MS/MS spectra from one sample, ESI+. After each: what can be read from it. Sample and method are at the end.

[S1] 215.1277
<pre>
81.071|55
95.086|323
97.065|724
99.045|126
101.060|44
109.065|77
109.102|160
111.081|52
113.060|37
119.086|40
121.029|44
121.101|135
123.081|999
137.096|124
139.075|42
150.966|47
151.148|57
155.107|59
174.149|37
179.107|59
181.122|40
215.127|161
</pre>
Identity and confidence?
Ion formula C11H19O4+; adduct and structure open. Observed at 6.8 min.
Fragment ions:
- 215.127 = precursor
- 179.107 = C11H15O2+ (2 H2O lost)
- 155.107 = C9H15O2+ (C2H4O2 lost)
- 139.075 = C8H11O2+ (C3H8O2 lost)
- 119.086 = C9H11+ (C2H8O4 lost)
- 111.081 = C7H11O+
- 109.102 = C8H13+
- 109.065 = C7H9O+
- 101.060 = C5H9O2+
- 99.045 = C5H7O2+
- 97.065 = C6H9O+
- 95.086 = C7H11+
- 81.071 = C6H9+

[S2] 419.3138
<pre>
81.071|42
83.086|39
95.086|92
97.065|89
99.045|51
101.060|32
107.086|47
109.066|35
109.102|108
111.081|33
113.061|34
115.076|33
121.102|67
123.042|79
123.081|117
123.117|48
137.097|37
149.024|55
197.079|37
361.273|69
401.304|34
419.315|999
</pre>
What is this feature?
C24H44NaO4+; most likely C24H44O4 as [M+Na]+. No structure assigned. Observed at 6.8 min.
Fragment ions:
- 419.315 = precursor
- 401.304 = C24H42NaO3+ (H2O lost)
- 361.273 = C21H38NaO3+ (C3H6O lost)
- 197.079 = C8H14NaO4+
- 115.076 = C6H11O2+
- 113.061 = C6H9O2+
- 111.081 = C7H11O+
- 109.102 = C8H13+
- 109.066 = C7H9O+
- 107.086 = C8H11+
- 101.060 = C5H9O2+
- 99.045 = C5H7O2+
- 97.065 = C6H9O+
- 95.086 = C7H11+
- 83.086 = C6H11+
- 81.071 = C6H9+

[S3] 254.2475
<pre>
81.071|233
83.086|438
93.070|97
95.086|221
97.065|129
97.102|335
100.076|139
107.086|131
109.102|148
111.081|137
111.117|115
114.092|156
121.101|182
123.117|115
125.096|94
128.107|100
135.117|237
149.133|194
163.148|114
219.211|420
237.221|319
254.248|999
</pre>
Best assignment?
Ion formula C16H32NO+; adduct and structure open. Class: Fatty Acyls. Observed at 6.8 min.
Fragment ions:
- 254.248 = precursor
- 237.221 = C16H29O+ (NH3 lost)
- 219.211 = C16H27+ (H2O + NH3 lost)
- 128.107 = C7H14NO+
- 114.092 = C6H12NO+
- 111.117 = C8H15+
- 111.081 = C7H11O+
- 109.102 = C8H13+
- 107.086 = C8H11+
- 100.076 = C5H10NO+
- 97.102 = C7H13+
- 97.065 = C6H9O+
- 95.086 = C7H11+
- 93.070 = C7H9+
- 83.086 = C6H11+
- 81.071 = C6H9+

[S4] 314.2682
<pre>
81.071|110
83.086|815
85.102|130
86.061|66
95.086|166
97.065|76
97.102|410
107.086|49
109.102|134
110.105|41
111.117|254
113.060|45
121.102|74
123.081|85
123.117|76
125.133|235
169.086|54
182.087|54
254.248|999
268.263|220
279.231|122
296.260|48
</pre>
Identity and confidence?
Ion formula C18H36NO3+; adduct and structure open. Observed at 6.9 min.
Fragment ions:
- 296.260 = C18H34NO2+ (H2O lost)
- 254.248 = C16H32NO+ (C2H4O2 lost)
- 169.086 = C9H13O3+
- 125.133 = C9H17+
- 113.060 = C6H9O2+
- 111.117 = C8H15+
- 109.102 = C8H13+
- 107.086 = C8H11+
- 97.102 = C7H13+
- 97.065 = C6H9O+
- 95.086 = C7H11+
- 86.061 = C4H8NO+
- 85.102 = C6H13+
- 83.086 = C6H11+
- 81.071 = C6H9+
Possible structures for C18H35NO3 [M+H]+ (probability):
- N-palmitoylglycine, CCCCCCCCCCCCCCCC(=O)NCC(=O)O, p=0.14
- none of these, p=0.86

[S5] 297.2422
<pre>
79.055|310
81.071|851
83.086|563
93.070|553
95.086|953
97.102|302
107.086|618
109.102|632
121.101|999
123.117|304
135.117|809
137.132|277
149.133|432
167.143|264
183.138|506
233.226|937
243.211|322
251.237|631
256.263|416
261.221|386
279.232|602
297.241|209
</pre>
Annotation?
Ion formula C18H33O3+; adduct and structure open. Observed at 6.9 min.
Fragment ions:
- 297.241 = precursor
- 279.232 = C18H31O2+ (H2O lost)
- 261.221 = C18H29O+ (2 H2O lost)
- 251.237 = C17H31O+ (CH2O2 lost)
- 243.211 = C18H27+ (3 H2O lost)
- 233.226 = C17H29+ (CH2O2 + H2O lost)
- 183.138 = C11H19O2+
- 167.143 = C11H19O+
- 149.133 = C11H17+
- 137.132 = C10H17+
- 109.102 = C8H13+
- 107.086 = C8H11+
- 97.102 = C7H13+
- 95.086 = C7H11+
- 93.070 = C7H9+
- 83.086 = C6H11+
- 81.071 = C6H9+
- 79.055 = C6H7+

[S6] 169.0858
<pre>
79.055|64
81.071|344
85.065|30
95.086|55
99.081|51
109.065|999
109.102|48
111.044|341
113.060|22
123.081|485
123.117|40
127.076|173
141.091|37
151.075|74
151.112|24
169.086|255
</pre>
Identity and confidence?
Ion formula C9H13O3+; adduct and structure open. Observed at 6.9 min.
Fragment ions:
- 169.086 = precursor
- 151.075 = C9H11O2+ (H2O lost)
- 127.076 = C7H11O2+ (C2H2O lost)
- 111.044 = C6H7O2+ (C3H6O lost)
- 109.065 = C7H9O+ (C2H4O2 lost)
- 99.081 = C6H11O+ (C3H2O2 lost)
- 95.086 = C7H11+ (C2H2O3 lost)
- 81.071 = C6H9+ (C3H4O3 lost)
- 79.055 = C6H7+ (C3H6O3 lost)

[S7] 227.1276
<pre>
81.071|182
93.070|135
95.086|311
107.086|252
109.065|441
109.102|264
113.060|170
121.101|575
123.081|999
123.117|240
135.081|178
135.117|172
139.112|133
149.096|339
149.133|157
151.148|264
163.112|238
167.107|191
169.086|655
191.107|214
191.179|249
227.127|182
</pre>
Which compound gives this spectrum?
C12H19O4+; most likely C12H18O4 as [M+H]+. No structure assigned. Observed at 6.9 min.
Fragment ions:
- 227.127 = precursor
- 191.107 = C12H15O2+ (2 H2O lost)
- 169.086 = C9H13O3+ (C3H6O lost)
- 167.107 = C10H15O2+ (C2H4O2 lost)
- 163.112 = C11H15O+ (CH2O2 + H2O lost)
- 149.133 = C11H17+ (CH2O4 lost)
- 149.096 = C10H13O+ (C2H6O3 lost)
- 139.112 = C9H15O+ (C3H4O3 lost)
- 135.081 = C9H11O+ (C3H8O3 lost)
- 113.060 = C6H9O2+
- 109.102 = C8H13+
- 109.065 = C7H9O+
- 107.086 = C8H11+
- 95.086 = C7H11+
- 93.070 = C7H9+
- 81.071 = C6H9+

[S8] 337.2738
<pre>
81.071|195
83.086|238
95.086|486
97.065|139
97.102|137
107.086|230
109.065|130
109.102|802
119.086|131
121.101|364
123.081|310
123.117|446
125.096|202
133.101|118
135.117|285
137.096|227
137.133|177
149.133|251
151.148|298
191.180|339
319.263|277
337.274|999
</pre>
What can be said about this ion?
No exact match. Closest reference: FA 20:2 ([M+H]+ 309.2788), shifted by +27.9949 (+CO). That gives C21H36O3 ([M+H]+). The link is tentative. Observed at 6.9 min.
Fragment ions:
- 337.274 = precursor
- 319.263 = C21H35O2+ (H2O lost)
- 191.180 = C14H23+
- 151.148 = C11H19+
- 149.133 = C11H17+
- 137.133 = C10H17+
- 133.101 = C10H13+
- 119.086 = C9H11+
- 109.102 = C8H13+
- 109.065 = C7H9O+
- 107.086 = C8H11+
- 97.102 = C7H13+
- 97.065 = C6H9O+
- 95.086 = C7H11+
- 83.086 = C6H11+
- 81.071 = C6H9+

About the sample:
Mass spectrometer: Q Exactive
Study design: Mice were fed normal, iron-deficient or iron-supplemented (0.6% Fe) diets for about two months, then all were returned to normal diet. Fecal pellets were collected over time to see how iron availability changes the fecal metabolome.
Run type: blank
Method: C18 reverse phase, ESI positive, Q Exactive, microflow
Dataset: 09182020 Mouse diet study microflow
